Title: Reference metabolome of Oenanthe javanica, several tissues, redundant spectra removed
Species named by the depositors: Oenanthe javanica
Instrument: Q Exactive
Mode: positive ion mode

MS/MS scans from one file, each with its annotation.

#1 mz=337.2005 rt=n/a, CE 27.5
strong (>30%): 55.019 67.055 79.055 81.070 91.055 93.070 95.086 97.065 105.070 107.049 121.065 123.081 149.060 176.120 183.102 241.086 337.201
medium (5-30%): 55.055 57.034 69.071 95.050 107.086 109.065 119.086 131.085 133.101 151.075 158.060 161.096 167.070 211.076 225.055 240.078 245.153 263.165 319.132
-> Composition C19H29O5+; not identified further. (p = 0.99).
Peaks:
m/z 55.019 C3H3O+
m/z 55.055 C4H7+
m/z 57.034 C3H5O+
m/z 67.055 C5H7+
m/z 69.071 C5H9+
m/z 79.055 C6H7+
m/z 81.070 C6H9+
m/z 91.055 C7H7+
m/z 93.070 C7H9+
m/z 95.050 C6H7O+
m/z 95.086 C7H11+
m/z 97.065 C6H9O+
m/z 105.070 C8H9+
m/z 107.049 C7H7O+
m/z 107.086 C8H11+
m/z 109.065 C7H9O+
m/z 119.086 C9H11+
m/z 121.065 C8H9O+
m/z 123.081 C8H11O+
m/z 131.085 C10H11+
m/z 133.101 C10H13+
m/z 149.060 C9H9O2+
m/z 151.075 C9H11O2+
m/z 161.096 C11H13O+
m/z 167.070 C9H11O3+
m/z 176.120 C12H16O+•
m/z 183.102 C10H15O3+
m/z 245.153 C16H21O2+ (C3H8O3 lost)
m/z 263.165 C16H23O3+ (C3H6O2 lost)
m/z 337.201 C19H29O5+ (precursor)

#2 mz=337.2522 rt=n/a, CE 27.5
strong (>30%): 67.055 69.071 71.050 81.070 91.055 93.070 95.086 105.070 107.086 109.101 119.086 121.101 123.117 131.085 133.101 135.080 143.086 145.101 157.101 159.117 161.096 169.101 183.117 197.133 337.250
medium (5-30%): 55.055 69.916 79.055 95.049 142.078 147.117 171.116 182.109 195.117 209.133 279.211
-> No confident match or formula.

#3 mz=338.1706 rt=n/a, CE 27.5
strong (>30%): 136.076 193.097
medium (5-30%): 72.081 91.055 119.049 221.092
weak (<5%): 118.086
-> C16H24N3O5+; most likely C16H23N3O5 as [M+H]+. No structure assigned. (p = 0.98).
Peaks:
m/z 72.081 C4H10N+
m/z 91.055 C7H7+
m/z 118.086 C5H12NO2+
m/z 119.049 C8H7O+
m/z 136.076 C8H10NO+
m/z 193.097 C10H13N2O2+
m/z 221.092 C11H13N2O3+
Ranked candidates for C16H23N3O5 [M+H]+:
Gly-Tyr-Val, CC(C)C(NC(=O)C(Cc1ccc(O)cc1)NC(=O)CN)C(=O)O 43%
Tyr-Gly-Val, CC(C)C(NC(=O)CNC(=O)C(N)Cc1ccc(O)cc1)C(=O)O 3%
none of these 54%

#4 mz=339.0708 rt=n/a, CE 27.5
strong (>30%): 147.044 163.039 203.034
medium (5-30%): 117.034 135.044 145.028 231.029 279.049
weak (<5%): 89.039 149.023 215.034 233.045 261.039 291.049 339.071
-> C15H15O9+; most likely C15H14O9 as [M+H]+. No structure assigned. (p = 0.81).
Peaks:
m/z 89.039 C7H5+
m/z 117.034 C8H5O+
m/z 135.044 C8H7O2+
m/z 145.028 C9H5O2+
m/z 147.044 C9H7O2+
m/z 149.023 C8H5O3+
m/z 163.039 C9H7O3+
m/z 203.034 C11H7O4+
m/z 215.034 C12H7O4+
m/z 231.029 C12H7O5+
m/z 233.045 C12H9O5+
m/z 261.039 C13H9O6+ (C2H6O3 lost)
m/z 279.049 C13H11O7+ (C2H4O2 lost)
m/z 339.071 C15H15O9+ (precursor)

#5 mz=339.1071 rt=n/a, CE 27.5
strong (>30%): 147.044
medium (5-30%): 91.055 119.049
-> Composition C16H19O8+; not identified further. (p = 1.00).
Peaks:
m/z 91.055 C7H7+
m/z 119.049 C8H7O+
m/z 147.044 C9H7O2+

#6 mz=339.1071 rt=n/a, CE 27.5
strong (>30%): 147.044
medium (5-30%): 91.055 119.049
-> Composition C16H19O8+; not identified further. (p = 1.00).
Peaks:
m/z 91.055 C7H7+
m/z 119.049 C8H7O+
m/z 147.044 C9H7O2+

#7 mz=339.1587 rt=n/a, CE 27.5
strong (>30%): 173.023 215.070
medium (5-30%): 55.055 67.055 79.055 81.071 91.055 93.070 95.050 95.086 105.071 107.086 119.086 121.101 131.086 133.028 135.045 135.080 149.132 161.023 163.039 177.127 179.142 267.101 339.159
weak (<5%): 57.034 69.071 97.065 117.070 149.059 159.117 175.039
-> Composition C21H23O4+; not identified further. (p = 0.96).
Peaks:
m/z 55.055 C4H7+
m/z 57.034 C3H5O+
m/z 67.055 C5H7+
m/z 69.071 C5H9+
m/z 79.055 C6H7+
m/z 81.071 C6H9+
m/z 91.055 C7H7+
m/z 93.070 C7H9+
m/z 95.050 C6H7O+
m/z 95.086 C7H11+
m/z 97.065 C6H9O+
m/z 105.071 C8H9+
m/z 107.086 C8H11+
m/z 117.070 C9H9+
m/z 119.086 C9H11+
m/z 121.101 C9H13+
m/z 131.086 C10H11+
m/z 133.028 C8H5O2+
m/z 135.045 C8H7O2+
m/z 135.080 C9H11O+
m/z 149.059 C9H9O2+
m/z 149.132 C11H17+
m/z 159.117 C12H15+
m/z 161.023 C9H5O3+
m/z 163.039 C9H7O3+
m/z 175.039 C10H7O3+
m/z 177.127 C12H17O+
m/z 215.070 C13H11O3+
m/z 267.101 C17H15O3+ (C4H8O lost)
m/z 339.159 C21H23O4+ (precursor)

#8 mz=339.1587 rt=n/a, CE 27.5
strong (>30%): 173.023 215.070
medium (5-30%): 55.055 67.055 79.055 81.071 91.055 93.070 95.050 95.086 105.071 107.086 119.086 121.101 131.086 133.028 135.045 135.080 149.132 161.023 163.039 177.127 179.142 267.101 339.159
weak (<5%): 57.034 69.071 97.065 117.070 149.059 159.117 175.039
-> Composition C21H23O4+; not identified further. (p = 0.96).
Peaks:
m/z 55.055 C4H7+
m/z 57.034 C3H5O+
m/z 67.055 C5H7+
m/z 69.071 C5H9+
m/z 79.055 C6H7+
m/z 81.071 C6H9+
m/z 91.055 C7H7+
m/z 93.070 C7H9+
m/z 95.050 C6H7O+
m/z 95.086 C7H11+
m/z 97.065 C6H9O+
m/z 105.071 C8H9+
m/z 107.086 C8H11+
m/z 117.070 C9H9+
m/z 119.086 C9H11+
m/z 121.101 C9H13+
m/z 131.086 C10H11+
m/z 133.028 C8H5O2+
m/z 135.045 C8H7O2+
m/z 135.080 C9H11O+
m/z 149.059 C9H9O2+
m/z 149.132 C11H17+
m/z 159.117 C12H15+
m/z 161.023 C9H5O3+
m/z 163.039 C9H7O3+
m/z 175.039 C10H7O3+
m/z 177.127 C12H17O+
m/z 215.070 C13H11O3+
m/z 267.101 C17H15O3+ (C4H8O lost)
m/z 339.159 C21H23O4+ (precursor)

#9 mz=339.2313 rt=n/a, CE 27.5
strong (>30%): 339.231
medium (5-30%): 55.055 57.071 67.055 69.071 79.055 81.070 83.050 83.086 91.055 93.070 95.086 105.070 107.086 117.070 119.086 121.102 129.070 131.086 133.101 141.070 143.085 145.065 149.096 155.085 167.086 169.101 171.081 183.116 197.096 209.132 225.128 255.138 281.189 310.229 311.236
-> Composition C23H31O2+; not identified further. (p = 0.98).
Peaks:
m/z 55.055 C4H7+
m/z 57.071 C4H9+
m/z 67.055 C5H7+
m/z 69.071 C5H9+
m/z 79.055 C6H7+
m/z 81.070 C6H9+
m/z 83.050 C5H7O+
m/z 83.086 C6H11+
m/z 91.055 C7H7+
m/z 93.070 C7H9+
m/z 95.086 C7H11+
m/z 105.070 C8H9+
m/z 107.086 C8H11+
m/z 117.070 C9H9+
m/z 119.086 C9H11+
m/z 121.102 C9H13+
m/z 129.070 C10H9+
m/z 131.086 C10H11+
m/z 133.101 C10H13+
m/z 141.070 C11H9+
m/z 143.085 C11H11+
m/z 145.065 C10H9O+
m/z 149.096 C10H13O+
m/z 155.085 C12H11+
m/z 167.086 C13H11+
m/z 169.101 C13H13+
m/z 171.081 C12H11O+
m/z 183.116 C14H15+
m/z 197.096 C14H13O+
m/z 209.132 C16H17+
m/z 225.128 C16H17O+
m/z 255.138 C17H19O2+ (C6H12 lost)
m/z 310.229 C22H30O+•
m/z 311.236 C22H31O+ (CO lost)
m/z 339.231 C23H31O2+ (precursor)

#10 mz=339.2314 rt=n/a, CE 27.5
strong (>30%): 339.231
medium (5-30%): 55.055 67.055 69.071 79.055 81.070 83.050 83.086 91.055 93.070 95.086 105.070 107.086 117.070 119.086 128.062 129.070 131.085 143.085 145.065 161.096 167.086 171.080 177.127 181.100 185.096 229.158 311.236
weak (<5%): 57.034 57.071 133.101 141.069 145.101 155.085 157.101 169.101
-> Composition C23H31O2+; not identified further. (p = 0.98).
Peaks:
m/z 55.055 C4H7+
m/z 57.034 C3H5O+
m/z 57.071 C4H9+
m/z 67.055 C5H7+
m/z 69.071 C5H9+
m/z 79.055 C6H7+
m/z 81.070 C6H9+
m/z 83.050 C5H7O+
m/z 83.086 C6H11+
m/z 91.055 C7H7+
m/z 93.070 C7H9+
m/z 95.086 C7H11+
m/z 105.070 C8H9+
m/z 107.086 C8H11+
m/z 117.070 C9H9+
m/z 119.086 C9H11+
m/z 128.062 C10H8+•
m/z 129.070 C10H9+
m/z 131.085 C10H11+
m/z 133.101 C10H13+
m/z 141.069 C11H9+
m/z 143.085 C11H11+
m/z 145.065 C10H9O+
m/z 145.101 C11H13+
m/z 155.085 C12H11+
m/z 157.101 C12H13+
m/z 161.096 C11H13O+
m/z 167.086 C13H11+
m/z 169.101 C13H13+
m/z 171.080 C12H11O+
m/z 177.127 C12H17O+
m/z 181.100 C14H13+
m/z 185.096 C13H13O+
m/z 229.158 C16H21O+
m/z 339.231 C23H31O2+ (precursor)

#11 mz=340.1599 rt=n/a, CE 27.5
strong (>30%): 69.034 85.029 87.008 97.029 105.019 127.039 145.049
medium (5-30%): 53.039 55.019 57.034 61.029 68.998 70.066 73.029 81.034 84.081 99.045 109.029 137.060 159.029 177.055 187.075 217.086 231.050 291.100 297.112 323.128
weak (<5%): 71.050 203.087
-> C13H26NO9+; most likely C13H22O9 as [M+NH4]+. No structure assigned. (p = 0.96).
Peaks:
m/z 53.039 C4H5+
m/z 55.019 C3H3O+
m/z 57.034 C3H5O+
m/z 61.029 C2H5O2+
m/z 68.998 C3HO2+
m/z 69.034 C4H5O+
m/z 71.050 C4H7O+
m/z 73.029 C3H5O2+
m/z 81.034 C5H5O+
m/z 85.029 C4H5O2+
m/z 87.008 C3H3O3+
m/z 97.029 C5H5O2+
m/z 99.045 C5H7O2+
m/z 105.019 C3H5O4+
m/z 109.029 C6H5O2+
m/z 127.039 C6H7O3+
m/z 137.060 C8H9O2+
m/z 145.049 C6H9O4+
m/z 159.029 C6H7O5+
m/z 177.055 C10H9O3+
m/z 187.075 C12H11O2+
Ranked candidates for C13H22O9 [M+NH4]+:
CCCCOC1OC(COC(=O)CC(=O)O)C(O)C(O)C1O (in silico) 11%
CC(C)COC1OC(COC(=O)CC(=O)O)C(O)C(O)C1O (in silico) 3%
none of these 86%

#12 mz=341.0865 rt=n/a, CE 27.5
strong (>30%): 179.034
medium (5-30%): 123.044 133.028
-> Level 2: Esculin | C15H16O9 | [M+H]+ | O=c1ccc2cc(OC3OC(CO)C(O)C(O)C3O)c(O)cc2o1 Ambiguous: Cichoriin (O=c1ccc2cc(O)c(OC3OC(CO)C(O)C(O)C3O)cc2o1) fits too. (Coumarins and derivatives).
Peaks:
m/z 123.044 C7H7O2+
m/z 133.028 C8H5O2+
m/z 179.034 C9H7O4+
